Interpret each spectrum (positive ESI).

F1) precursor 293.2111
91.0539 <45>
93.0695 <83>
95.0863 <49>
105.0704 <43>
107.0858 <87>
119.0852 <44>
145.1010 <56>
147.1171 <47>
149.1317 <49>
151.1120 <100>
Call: Ion C18H29O3+, likely [M+H]+ of C18H28O3; structure open. Likely class: Fatty Acyls. RT = 7.3 min

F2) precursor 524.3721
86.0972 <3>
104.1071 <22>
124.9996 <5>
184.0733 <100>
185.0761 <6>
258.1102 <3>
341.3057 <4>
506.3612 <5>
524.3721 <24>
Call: Lipid: LPC 18:0 (C26H54NO7P, [M+H]+). Branching and the place of the chain on the backbone are not determined. RT = 7.6 min

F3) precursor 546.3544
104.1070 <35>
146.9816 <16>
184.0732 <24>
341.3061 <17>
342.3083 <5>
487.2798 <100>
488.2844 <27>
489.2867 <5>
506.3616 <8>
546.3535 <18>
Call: Tentative: LPC 18:0 (C26H54NO7P, [M+Na]+). Branching and the place of the chain on the backbone are not determined. Compound class: lysophosphatidylcholine. RT = 7.6 min

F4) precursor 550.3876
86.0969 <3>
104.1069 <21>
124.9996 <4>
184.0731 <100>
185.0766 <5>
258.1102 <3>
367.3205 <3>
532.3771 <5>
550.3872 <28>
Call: lysophosphatidylcholine; LPC 20:1; C28H56NO7P; [M+H]+. The chain is known only by its carbons and double bonds. RT = 7.8 min

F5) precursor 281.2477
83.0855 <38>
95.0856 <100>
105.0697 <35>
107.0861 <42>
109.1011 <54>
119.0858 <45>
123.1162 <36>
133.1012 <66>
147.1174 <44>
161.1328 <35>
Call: Ion formula C18H33O2+; adduct and structure open. Likely class: Fatty Acyls. RT = 8.0 min

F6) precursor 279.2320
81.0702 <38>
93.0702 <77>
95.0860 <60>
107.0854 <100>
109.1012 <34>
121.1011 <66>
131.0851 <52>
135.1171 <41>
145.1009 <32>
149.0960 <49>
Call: Ion formula C18H31O2+; adduct and structure open. RT = 8.2 min

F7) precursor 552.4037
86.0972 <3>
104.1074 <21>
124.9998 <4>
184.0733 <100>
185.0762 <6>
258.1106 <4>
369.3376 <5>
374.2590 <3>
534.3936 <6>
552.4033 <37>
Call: LPC 20:0, C28H58NO7P, [M+H]+; lysophosphatidylcholine by its class-specific fragments. The spectrum gives chain length, not branching or attachment site. RT = 8.3 min

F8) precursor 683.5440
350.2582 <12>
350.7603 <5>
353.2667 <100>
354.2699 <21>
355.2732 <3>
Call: Ion formula C38H76NaO8+; adduct and structure open. RT = 8.5 min

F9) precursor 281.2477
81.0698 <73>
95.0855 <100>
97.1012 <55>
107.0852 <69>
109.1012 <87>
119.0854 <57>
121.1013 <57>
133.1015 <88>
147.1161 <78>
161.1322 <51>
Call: Ion formula C18H33O2+; adduct and structure open. Likely class: Fatty Acyls. RT = 8.6 min

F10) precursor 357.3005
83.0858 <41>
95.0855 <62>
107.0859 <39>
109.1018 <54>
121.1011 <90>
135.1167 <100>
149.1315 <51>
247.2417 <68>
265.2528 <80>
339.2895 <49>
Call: MG 18:1, C21H40O4, [M+H]+ (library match). RT = 8.6 min

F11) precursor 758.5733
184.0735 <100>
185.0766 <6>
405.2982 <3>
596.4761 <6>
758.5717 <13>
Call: Level 3: PC 34:2 | C42H80NO8P | [M+H]+. RT = 8.9 min

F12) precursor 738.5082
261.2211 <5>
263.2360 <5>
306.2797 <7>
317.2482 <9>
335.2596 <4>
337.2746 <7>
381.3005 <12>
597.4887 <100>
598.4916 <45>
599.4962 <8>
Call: Lipid: PE 36:5 (C41H72NO8P, [M+H]+). RT = 9.2 min

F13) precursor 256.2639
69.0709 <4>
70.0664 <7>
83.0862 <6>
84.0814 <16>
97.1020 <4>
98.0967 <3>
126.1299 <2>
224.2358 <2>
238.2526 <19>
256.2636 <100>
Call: Ion formula C16H34NO+; adduct and structure open. RT = 9.3 min

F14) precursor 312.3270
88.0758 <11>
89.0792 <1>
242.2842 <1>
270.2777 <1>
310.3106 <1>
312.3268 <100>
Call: Ion C20H42NO+, likely [M+H]+ of C20H41NO; structure open. RT = 9.4 min.
Ranked candidates for C20H41NO [M+H]+: N-hexadecylbutanamide, CCCCCCCCCCCCCCCCNC(=O)CCC (15%); N-hexadecyl-2-methylpropanamide, CCCCCCCCCCCCCCCCNC(=O)C(C)C (6%); 4-hexadecylmorpholine, CCCCCCCCCCCCCCCCN1CCOCC1 (4%); not listed (75%)

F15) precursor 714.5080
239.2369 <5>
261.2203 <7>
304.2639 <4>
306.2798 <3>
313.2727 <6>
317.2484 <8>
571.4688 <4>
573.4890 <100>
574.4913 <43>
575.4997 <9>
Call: [M+H]+ of PE 34:3, C39H72NO8P (rule-based lipid annotation). Sum composition; the individual chains are not resolved. RT = 9.5 min

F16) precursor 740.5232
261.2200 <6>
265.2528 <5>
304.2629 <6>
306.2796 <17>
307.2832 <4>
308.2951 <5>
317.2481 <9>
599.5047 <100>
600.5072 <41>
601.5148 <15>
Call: [M+H]+ of PE 36:4, C41H74NO8P (rule-based lipid annotation). RT = 9.6 min

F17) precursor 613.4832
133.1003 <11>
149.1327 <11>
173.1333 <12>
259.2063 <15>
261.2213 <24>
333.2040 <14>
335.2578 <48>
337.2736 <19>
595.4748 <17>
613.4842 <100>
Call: Ion C39H65O5+, likely [M+H]+ of C39H64O5; structure open. Likely class: Glycerolipids. RT = 9.6 min

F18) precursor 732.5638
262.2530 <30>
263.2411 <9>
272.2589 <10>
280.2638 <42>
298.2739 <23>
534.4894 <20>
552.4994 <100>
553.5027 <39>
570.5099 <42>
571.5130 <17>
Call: Ion C40H78NO10+, likely [M+H]+ of C40H77NO10; structure open. Likely class: Sphingolipids. RT = 9.7 min

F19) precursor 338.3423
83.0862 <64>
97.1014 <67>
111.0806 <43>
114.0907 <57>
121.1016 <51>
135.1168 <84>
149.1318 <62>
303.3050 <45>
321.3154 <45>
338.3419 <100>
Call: Ion formula C22H44NO+; adduct and structure open. Likely class: Fatty Acyls. RT = 9.7 min

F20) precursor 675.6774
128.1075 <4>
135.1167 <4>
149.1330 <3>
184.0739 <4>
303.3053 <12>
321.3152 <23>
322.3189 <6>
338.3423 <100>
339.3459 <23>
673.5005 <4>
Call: Ion formula C44H87N2O2+; adduct and structure open. Likely class: Fatty Acyls. RT = 9.7 min

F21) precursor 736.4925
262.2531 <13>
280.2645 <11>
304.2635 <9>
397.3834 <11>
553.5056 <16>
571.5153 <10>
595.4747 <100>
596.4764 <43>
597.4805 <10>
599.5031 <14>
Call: [M+H]+ of PE 36:6, C41H70NO8P (rule-based lipid annotation). Sum composition; the individual chains are not resolved. RT = 9.8 min

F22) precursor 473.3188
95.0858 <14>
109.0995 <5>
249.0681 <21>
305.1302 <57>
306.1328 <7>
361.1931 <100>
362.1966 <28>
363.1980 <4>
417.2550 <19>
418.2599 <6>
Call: Ion C29H46O3P+, likely [M+H]+ of C29H45O3P; structure open. RT = 9.8 min.
Ranked candidates for C29H45O3P [M+H]+: CC(C)(C)c1ccc(OP(C)(=O)Oc2ccc(C(C)(C)C)cc2C(C)(C)C)c(C(C)(C)C)c1 (25%); bis(2,4-ditert-butylphenyl) methyl phosphite, COP(Oc1ccc(C(C)(C)C)cc1C(C)(C)C)Oc1ccc(C(C)(C)C)cc1C(C)(C)C (14%); Cc1cc(C(C)(C)C)c(OP(O)Oc2ccc(C(C)(C)C)cc2C(C)(C)C)c(C(C)(C)C)c1 (11%); not listed (50%)

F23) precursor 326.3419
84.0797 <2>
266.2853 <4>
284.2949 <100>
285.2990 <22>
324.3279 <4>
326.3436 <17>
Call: Ion formula C21H44NO+; adduct and structure open. RT = 9.9 min

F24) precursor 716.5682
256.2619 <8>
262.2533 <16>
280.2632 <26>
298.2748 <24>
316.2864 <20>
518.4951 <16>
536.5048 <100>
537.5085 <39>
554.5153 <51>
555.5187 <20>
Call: Ion C40H78NO9+, likely [M+H]+ of C40H77NO9; structure open. Likely class: Fatty Acyls. RT = 9.9 min

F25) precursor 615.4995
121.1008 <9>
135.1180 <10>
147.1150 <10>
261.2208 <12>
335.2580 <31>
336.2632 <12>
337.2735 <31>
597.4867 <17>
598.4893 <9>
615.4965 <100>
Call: Ion formula probably C39H67O5+. RT = 10.0 min

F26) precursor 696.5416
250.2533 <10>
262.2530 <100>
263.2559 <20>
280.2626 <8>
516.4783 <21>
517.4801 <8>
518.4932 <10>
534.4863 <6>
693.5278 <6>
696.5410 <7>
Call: Ion C40H74NO8+, likely [M+H]+ of C40H73NO8; structure open. Likely class: Sphingolipids. RT = 10.0 min

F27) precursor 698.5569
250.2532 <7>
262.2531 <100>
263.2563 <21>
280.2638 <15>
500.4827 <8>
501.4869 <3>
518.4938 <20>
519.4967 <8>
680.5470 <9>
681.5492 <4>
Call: Ion C40H76NO8+, likely [M+H]+ of C40H75NO8; structure open. Likely class: Sphingolipids. RT = 10.1 min

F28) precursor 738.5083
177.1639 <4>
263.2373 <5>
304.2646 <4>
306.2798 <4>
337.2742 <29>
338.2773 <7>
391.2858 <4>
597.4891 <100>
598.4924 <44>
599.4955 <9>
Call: phosphatidylethanolamine; PE 36:5; C41H72NO8P; [M+H]+. RT = 10.2 min

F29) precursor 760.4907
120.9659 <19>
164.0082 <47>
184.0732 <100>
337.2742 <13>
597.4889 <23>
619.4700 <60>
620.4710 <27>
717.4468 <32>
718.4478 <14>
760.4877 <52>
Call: Ion formula C41H72NNaO8P+; adduct and structure open. Likely class: Glycerophospholipids. RT = 10.3 min

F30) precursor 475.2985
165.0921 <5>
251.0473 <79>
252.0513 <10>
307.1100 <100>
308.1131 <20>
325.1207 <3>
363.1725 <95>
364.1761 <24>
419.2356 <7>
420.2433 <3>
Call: Ion C28H44O4P+, likely [M+H]+ of C28H43O4P; structure open. Likely class: Organic phosphoric acids and derivatives. RT = 10.5 min.
Ranked candidates for C28H43O4P [M+H]+: bis(2,4-ditert-butylphenyl) hydrogen phosphate, CC(C)(C)c1ccc(OP(=O)(O)Oc2ccc(C(C)(C)C)cc2C(C)(C)C)c(C(C)(C)C)c1 (30%); bis(2,6-ditert-butylphenyl) hydrogen phosphate, CC(C)(C)c1cccc(C(C)(C)C)c1OP(=O)(O)Oc1c(C(C)(C)C)cccc1C(C)(C)C (7%); CC(C)(C)CC(C)(C)c1ccc(OP(=O)(O)Oc2ccc(C(C)(C)CC(C)(C)C)cc2)cc1 (4%); bis(3,5-ditert-butylphenyl) hydrogen phosphate, CC(C)(C)c1cc(OP(=O)(O)Oc2cc(C(C)(C)C)cc(C(C)(C)C)c2)cc(C(C)(C)C)c1 (3%); not listed (56%)

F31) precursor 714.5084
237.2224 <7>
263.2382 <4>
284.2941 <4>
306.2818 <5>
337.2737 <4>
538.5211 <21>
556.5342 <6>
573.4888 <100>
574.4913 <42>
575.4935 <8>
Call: Lipid: PE 34:3 (C39H72NO8P, [M+H]+). RT = 10.6 min

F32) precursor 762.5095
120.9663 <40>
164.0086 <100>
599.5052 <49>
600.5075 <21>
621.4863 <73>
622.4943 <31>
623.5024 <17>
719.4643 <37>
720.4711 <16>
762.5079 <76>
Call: Ion formula C41H74NNaO8P+; adduct and structure open. Likely class: Glycerophospholipids. RT = 10.8 min

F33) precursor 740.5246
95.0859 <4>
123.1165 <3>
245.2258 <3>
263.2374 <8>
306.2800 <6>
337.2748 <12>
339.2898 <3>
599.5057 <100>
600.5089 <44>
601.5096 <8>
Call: phosphatidylethanolamine; PE 36:4; C41H74NO8P; [M+H]+. Only the total of carbons and double bonds is known. RT = 11.4 min

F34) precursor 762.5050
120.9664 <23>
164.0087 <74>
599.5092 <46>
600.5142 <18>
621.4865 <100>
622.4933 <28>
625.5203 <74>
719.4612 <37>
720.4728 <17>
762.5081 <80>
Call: Ion formula C41H74NNaO8P+; adduct and structure open. Likely class: Glycerophospholipids. Another ion of the same compound would help confirm this. RT = 11.4 min

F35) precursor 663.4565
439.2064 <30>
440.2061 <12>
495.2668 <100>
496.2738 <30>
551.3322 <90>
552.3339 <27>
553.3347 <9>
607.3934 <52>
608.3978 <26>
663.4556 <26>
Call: [M+H]+, C42H63O4P, CC(C)(C)c1ccc(OP(=O)(Oc2ccc(C(C)(C)C)cc2C(C)(C)C)Oc2ccc(C(C)(C)C)cc2C(C)(C)C)c(C(C)(C)C)c1, Tris(2,4-di-tert-butylphenyl)phosphate [level 2]. Belongs to Organic phosphoric acids and derivatives. RT = 11.8 min

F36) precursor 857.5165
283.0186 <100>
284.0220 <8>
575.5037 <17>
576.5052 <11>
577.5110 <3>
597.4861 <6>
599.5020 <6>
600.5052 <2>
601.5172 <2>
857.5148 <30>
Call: Ion C43H79NaO13P+, likely [M+Na]+ of C43H79O13P; structure open. Likely class: Glycerophospholipids. RT = 13.2 min

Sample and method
Source given for the study: food metagenome
Mass spectrometer: maXis
Study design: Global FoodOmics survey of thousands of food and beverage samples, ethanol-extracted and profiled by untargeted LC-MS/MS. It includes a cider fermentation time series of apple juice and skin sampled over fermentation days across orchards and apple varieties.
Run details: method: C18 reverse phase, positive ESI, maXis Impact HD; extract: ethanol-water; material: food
Project: GFOP - Food - Plate1-26;28
Accession: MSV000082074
